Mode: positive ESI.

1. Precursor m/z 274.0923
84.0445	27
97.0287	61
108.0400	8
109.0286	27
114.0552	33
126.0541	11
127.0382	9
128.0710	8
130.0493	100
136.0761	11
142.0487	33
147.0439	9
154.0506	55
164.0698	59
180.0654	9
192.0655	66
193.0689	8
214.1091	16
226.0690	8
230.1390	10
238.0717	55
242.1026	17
Composition C11H16NO7+; not identified further. (p = 0.99). Observed at 0.3 min.
Chance of each structure for C11H17NO8 [M+H-H2O]+: 0.12 N-Fructosyl pyroglutamate, O=C(O)C1CCC(=O)N1CC1(O)OC(CO)C(O)C1O; 0.07 O=C(O)C1CCC(=O)N1CC1(O)OCC(O)C(O)C1O; 0.04 O=C(CN1C(=O)CCC1C(=O)O)C(O)C(O)C(O)CO; 0.77 none of these
Assigned peaks: 84.0445 C4H6NO+ (loss of C7H10O6); 97.0287 C5H5O2+ (loss of C6H11NO5); 109.0286 C6H5O2+ (loss of C5H11NO5); 114.0552 C5H8NO2+ (loss of C6H8O5); 126.0541 C6H8NO2+ (loss of C5H8O5); 127.0382 C6H7O3+ (loss of C5H9NO4); 128.0710 C6H10NO2+ (loss of C5H6O5); 130.0493 C5H8NO3+ (loss of C6H8O4); 136.0761 C8H10NO+ (loss of C3H6O6); 147.0439 C9H7O2+ (loss of C2H9NO5); 154.0506 C7H8NO3+ (loss of C4H8O4); 164.0698 C9H10NO2+ (loss of C2H6O5); 180.0654 C9H10NO3+ (loss of C2H6O4); 192.0655 C10H10NO3+ (loss of CH6O4); 238.0717 C11H12NO5+ (loss of 2 H2O)

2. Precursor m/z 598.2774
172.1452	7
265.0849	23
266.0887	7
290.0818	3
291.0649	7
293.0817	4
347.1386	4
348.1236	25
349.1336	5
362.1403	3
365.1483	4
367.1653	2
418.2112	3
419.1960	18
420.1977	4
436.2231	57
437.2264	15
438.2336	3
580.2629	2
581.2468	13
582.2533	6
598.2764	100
Likely formula C31H39N3O9 ([M+H]+, ion C31H40N3O9+). Class: Organooxygen compounds. (p = 0.96). Observed at 2.8 min.
Chance of each structure for C31H39N3O9 [M+H]+: 0.46 O=C1C=Cc2ccc(OC3OC(CO)C(O)C(O)C3O)c(c2)Oc2ccc(cc2)C=CC(=O)NCCCNCCCCN1; 0.06 O=C1C=Cc2ccc(cc2)Oc2cc(ccc2OC2OC(CO)C(O)C(O)C2O)C=CC(=O)NCCCNCCCCN1 (in silico); 0.48 none of these
Assigned peaks: 172.1452 C8H18N3O+; 265.0849 C17H13O3+; 290.0818 C18H12NO3+; 291.0649 C18H11O4+; 293.0817 C18H13O4+; 347.1386 C21H19N2O3+; 348.1236 C21H18NO4+; 365.1483 C21H21N2O4+; 367.1653 C21H23N2O4+; 418.2112 C25H28N3O3+ (loss of C6H12O6); 419.1960 C25H27N2O4+ (loss of C6H13NO5); 436.2231 C25H30N3O4+ (loss of C6H10O5); 598.2764 C31H40N3O9+ (precursor)

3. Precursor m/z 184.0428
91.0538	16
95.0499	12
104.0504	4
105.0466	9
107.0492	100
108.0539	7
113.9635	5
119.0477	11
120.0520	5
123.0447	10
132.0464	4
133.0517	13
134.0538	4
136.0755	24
Composition C8H10NO2S+; not identified further. (p = 0.95). Observed at 0.4 min.
Assigned peaks: 91.0538 C7H7+ (loss of CH3NO2S); 95.0499 C6H7O+ (loss of C2H3NOS); 107.0492 C7H7O+ (loss of CH3NOS); 113.9635 C3NO2S+ (loss of C5H10); 123.0447 C7H7O2+ (loss of CH3NS); 133.0517 C8H7NO+•; 136.0755 C8H10NO+ (loss of OS)

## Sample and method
Source given for the study: food metagenome
Instrument: maXis
Material: food
Method: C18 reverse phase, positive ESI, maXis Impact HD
Extract: ethanol-water
Data set: GFOP - Food - Plate1-26;28
